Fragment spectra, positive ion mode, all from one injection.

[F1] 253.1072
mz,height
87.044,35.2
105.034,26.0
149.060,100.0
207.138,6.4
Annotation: Peaks explained: 149.060 C9H9O2+, 87.044 C4H7O2+. Ion C13H17O5+, likely [M+H]+ of C13H16O5; structure open. Class: Benzene and substituted derivatives. Retention time: 8.0 min.
Ranked candidates for C13H16O5 [M+H]+: 2-(2-acetyloxyethoxy)ethyl benzoate, CC(=O)OCCOCCOC(=O)c1ccccc1 (in silico) 0.17 | 2-hydroxyethyl 2-(2-phenyl-1,3-dioxolan-2-yl)acetate, O=C(CC1(c2ccccc2)OCCO1)OCCO 0.05 | something else 0.78

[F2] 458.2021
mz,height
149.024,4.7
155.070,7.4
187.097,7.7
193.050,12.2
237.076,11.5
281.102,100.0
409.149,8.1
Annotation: Ion C21H32NO10+, likely [M+NH4]+ of C21H28O10; structure open. Retention time: 8.2 min.

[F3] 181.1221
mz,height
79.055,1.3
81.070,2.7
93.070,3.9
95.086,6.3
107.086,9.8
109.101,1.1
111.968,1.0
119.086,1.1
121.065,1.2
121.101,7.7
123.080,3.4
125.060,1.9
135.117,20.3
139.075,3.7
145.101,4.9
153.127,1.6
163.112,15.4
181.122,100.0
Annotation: Fragments: 163.112 C11H15O+, 135.117 C10H15+, 107.086 C8H11+. Neutral formula C11H16O2 ([M+H]+); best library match Dihydroactinidiolide, SMILES CC1(C)CCCC2(C)OC(=O)C=C12. Class: Organoheterocyclic compounds / Benzofurans. Retention time: 8.0 min.

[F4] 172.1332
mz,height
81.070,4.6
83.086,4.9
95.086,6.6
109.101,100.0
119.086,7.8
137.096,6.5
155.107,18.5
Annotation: Composition C9H18NO2+; not identified further. Retention time: 8.2 min.

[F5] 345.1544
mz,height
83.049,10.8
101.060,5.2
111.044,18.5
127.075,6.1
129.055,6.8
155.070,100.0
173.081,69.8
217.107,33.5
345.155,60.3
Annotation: Composition C16H25O8+; not identified further. Retention time: 7.7 min.

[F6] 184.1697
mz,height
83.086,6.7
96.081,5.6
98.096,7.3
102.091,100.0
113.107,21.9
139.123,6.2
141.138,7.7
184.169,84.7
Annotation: Fragment formulas: 102.091 C5H12NO+, 98.096 C6H12N+, 83.086 C6H11+. Ion C11H22NO+, likely [M+H]+ of C11H21NO; structure open. Retention time: 7.9 min.

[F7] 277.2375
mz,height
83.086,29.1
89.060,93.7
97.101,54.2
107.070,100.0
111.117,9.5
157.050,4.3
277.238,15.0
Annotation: Ion C15H33O4+, likely [M+H]+ of C15H32O4; structure open. Retention time: 8.2 min.
Ranked candidates for C15H32O4 [M+H]+: OCCCCCCCCCCCOCCOCCO (in silico) 0.07 | 1-[2-(2-hydroxyethoxy)ethoxy]undecan-2-ol, CCCCCCCCCC(O)COCCOCCO 0.06 | something else 0.87

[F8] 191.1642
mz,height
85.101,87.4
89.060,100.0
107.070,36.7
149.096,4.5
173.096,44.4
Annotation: Fragment formulas: 107.070 C4H11O3+, 89.060 C4H9O2+, 85.101 C6H13+. Ion C10H23O3+, likely [M+H]+ of C10H22O3; structure open. Class: Organooxygen compounds. Retention time: 7.6 min.
Ranked candidates for C10H22O3 [M+H]+: 2-[2-(Hexyloxy)ethoxy]ethanol, CCCCCCOCCOCCO 0.29 | 2-[2-(3-methylpentoxy)ethoxy]ethanol, CCC(C)CCOCCOCCO 0.04 | something else 0.67

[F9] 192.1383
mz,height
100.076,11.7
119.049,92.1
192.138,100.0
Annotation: Main product ions: 119.049 C8H7O+, 100.076 C5H10NO+. C12H17NO, seen as [M+H]+; assigned to DEET, CCN(CC)C(=O)c1cccc(C)c1. Class: Benzene and substituted derivatives. Retention time: 7.6 min.
Ranked candidates for C12H17NO [M+H]+: DEET, CCN(CC)C(=O)c1cccc(C)c1 0.94 | something else 0.06

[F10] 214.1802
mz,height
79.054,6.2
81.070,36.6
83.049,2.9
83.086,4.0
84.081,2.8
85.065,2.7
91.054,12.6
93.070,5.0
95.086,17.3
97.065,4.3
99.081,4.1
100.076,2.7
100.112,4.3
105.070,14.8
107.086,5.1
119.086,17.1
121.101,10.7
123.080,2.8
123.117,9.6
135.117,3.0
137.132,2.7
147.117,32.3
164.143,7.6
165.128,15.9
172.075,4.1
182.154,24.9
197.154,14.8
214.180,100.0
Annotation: Fragments: 147.117 C11H15+, 81.070 C6H9+. Composition C12H24NO2+; not identified further. Retention time: 7.8 min.

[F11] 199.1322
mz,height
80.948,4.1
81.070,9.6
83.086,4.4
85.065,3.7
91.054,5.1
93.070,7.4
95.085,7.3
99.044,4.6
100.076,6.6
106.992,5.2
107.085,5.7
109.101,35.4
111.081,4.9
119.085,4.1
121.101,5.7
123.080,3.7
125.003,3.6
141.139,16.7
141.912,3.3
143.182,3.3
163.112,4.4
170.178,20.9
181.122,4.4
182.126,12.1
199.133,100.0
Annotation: Main product ions: 109.101 C8H13+, 93.070 C7H9+, 81.070 C6H9+. Composition C11H19O3+; not identified further. Retention time: 8.0 min.

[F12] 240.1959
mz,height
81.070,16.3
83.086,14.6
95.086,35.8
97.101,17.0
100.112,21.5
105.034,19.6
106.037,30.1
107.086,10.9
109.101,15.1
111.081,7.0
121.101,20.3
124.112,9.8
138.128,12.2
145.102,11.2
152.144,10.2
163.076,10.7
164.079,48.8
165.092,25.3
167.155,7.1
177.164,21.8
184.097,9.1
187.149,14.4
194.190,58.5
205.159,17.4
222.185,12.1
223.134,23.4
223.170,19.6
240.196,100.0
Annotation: Composition C14H26NO2+; not identified further. Retention time: 8.2 min.

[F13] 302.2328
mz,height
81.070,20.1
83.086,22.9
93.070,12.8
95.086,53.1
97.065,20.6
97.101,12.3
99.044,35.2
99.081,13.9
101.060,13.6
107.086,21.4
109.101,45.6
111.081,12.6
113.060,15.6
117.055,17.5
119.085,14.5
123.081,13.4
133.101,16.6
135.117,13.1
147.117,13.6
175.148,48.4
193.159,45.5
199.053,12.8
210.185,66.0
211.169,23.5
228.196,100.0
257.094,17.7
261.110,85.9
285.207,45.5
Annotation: Peaks explained: 228.196 C13H26NO2+, 210.185 C13H24NO+, 175.148 C13H19+, 95.086 C7H11+. Composition C16H32NO4+; not identified further. Retention time: 7.8 min.

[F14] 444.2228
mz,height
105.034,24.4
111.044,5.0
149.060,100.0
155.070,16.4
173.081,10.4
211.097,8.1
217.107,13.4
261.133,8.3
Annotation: Assigned ions: 155.070 C8H11O3+, 149.060 C9H9O2+, 105.034 C7H5O+. Ion C21H34NO9+, likely [M+NH4]+ of C21H30O9; structure open. Class: Benzene and substituted derivatives. Retention time: 8.1 min.
Ranked candidates for C21H30O9 [M+NH4]+: O=C(CCCCC(=O)OCCOCCOC(=O)c1ccccc1)OCCOCCO (in silico) 0.13 | O=C(O)CCCCC(=O)OCCOCCOCCOCCOC(=O)c1ccccc1 0.08 | something else 0.79

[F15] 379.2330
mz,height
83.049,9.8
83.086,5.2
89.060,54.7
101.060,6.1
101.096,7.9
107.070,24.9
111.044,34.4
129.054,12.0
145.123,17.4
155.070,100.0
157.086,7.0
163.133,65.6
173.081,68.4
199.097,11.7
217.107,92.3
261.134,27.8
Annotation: Ion C18H35O8+, likely [M+H]+ of C18H34O8; structure open. Retention time: 7.9 min.
Ranked candidates for C18H34O8 [M+H]+: CCCCOCCOCCOC(=O)CCCCC(=O)OCCOCCO (in silico) 0.17 | CCCCOCCOCCOCCOCCOC(=O)CCCCC(=O)O 0.04 | something else 0.79

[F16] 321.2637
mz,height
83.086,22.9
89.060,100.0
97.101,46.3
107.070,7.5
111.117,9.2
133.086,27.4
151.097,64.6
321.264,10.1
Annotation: Composition C17H37O5+; not identified further. Class: Organooxygen compounds. Retention time: 8.2 min.

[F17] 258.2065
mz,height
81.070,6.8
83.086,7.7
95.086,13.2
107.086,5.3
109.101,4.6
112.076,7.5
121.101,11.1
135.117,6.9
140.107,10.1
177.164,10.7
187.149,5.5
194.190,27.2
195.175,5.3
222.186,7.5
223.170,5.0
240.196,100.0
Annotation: Peaks explained: 240.196 C14H26NO2+, 194.190 C13H24N+. Ion C14H28NO3+, likely [M+H]+ of C14H27NO3; structure open. Class: Fatty Acyls. Retention time: 8.2 min.
Ranked candidates for C14H27NO3 [M+H]+: 14-amino-14-oxotetradecanoic acid, NC(=O)CCCCCCCCCCCCC(=O)O (in silico) 0.12 | 14-amino-7-oxotetradecanoic acid, NCCCCCCCC(=O)CCCCCC(=O)O 0.06 | something else 0.82

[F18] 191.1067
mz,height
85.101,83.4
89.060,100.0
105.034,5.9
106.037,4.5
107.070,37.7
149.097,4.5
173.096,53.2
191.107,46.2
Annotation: Fragments: 173.096 C12H13O+, 149.097 C10H13O+, 105.034 C7H5O+. Composition C12H15O2+; not identified further. Retention time: 7.6 min.

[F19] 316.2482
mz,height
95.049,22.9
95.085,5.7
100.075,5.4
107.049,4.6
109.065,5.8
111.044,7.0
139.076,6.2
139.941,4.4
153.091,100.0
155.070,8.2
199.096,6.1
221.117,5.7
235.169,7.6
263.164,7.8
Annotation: Main product ions: 155.070 C8H11O3+, 153.091 C9H13O2+, 95.049 C6H7O+. Tentative composition C17H34NO4+. Retention time: 7.6 min.

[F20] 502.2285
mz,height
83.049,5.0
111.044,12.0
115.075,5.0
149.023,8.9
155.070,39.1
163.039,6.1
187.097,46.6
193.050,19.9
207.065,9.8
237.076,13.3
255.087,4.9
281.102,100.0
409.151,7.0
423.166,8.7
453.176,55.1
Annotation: Assigned ions: 453.176 C22H29O10+, 281.102 C14H17O6+. Ion C23H36NO11+, likely [M+NH4]+ of C23H32O11; structure open. Class: Carboxylic acids and derivatives. Retention time: 8.1 min.

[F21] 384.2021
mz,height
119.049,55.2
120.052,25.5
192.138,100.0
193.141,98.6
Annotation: Unassigned. Retention time: 7.9 min.

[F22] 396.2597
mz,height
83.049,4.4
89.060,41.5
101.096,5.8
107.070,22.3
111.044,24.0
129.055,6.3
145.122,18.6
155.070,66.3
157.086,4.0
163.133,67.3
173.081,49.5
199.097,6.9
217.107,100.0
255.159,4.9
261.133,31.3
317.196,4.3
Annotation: Ion C18H38NO8+, likely [M+NH4]+ of C18H34O8; structure open. Retention time: 7.9 min.
Ranked candidates for C18H34O8 [M+NH4]+: CCCCOCCOCCOC(=O)CCCCC(=O)OCCOCCO (in silico) 0.19 | something else 0.81

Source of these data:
Source given for the study: environmental samples
Instrument: Q Exactive
Sample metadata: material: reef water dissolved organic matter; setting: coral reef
Study: Moorea2021 Diel PearlJam Recharge
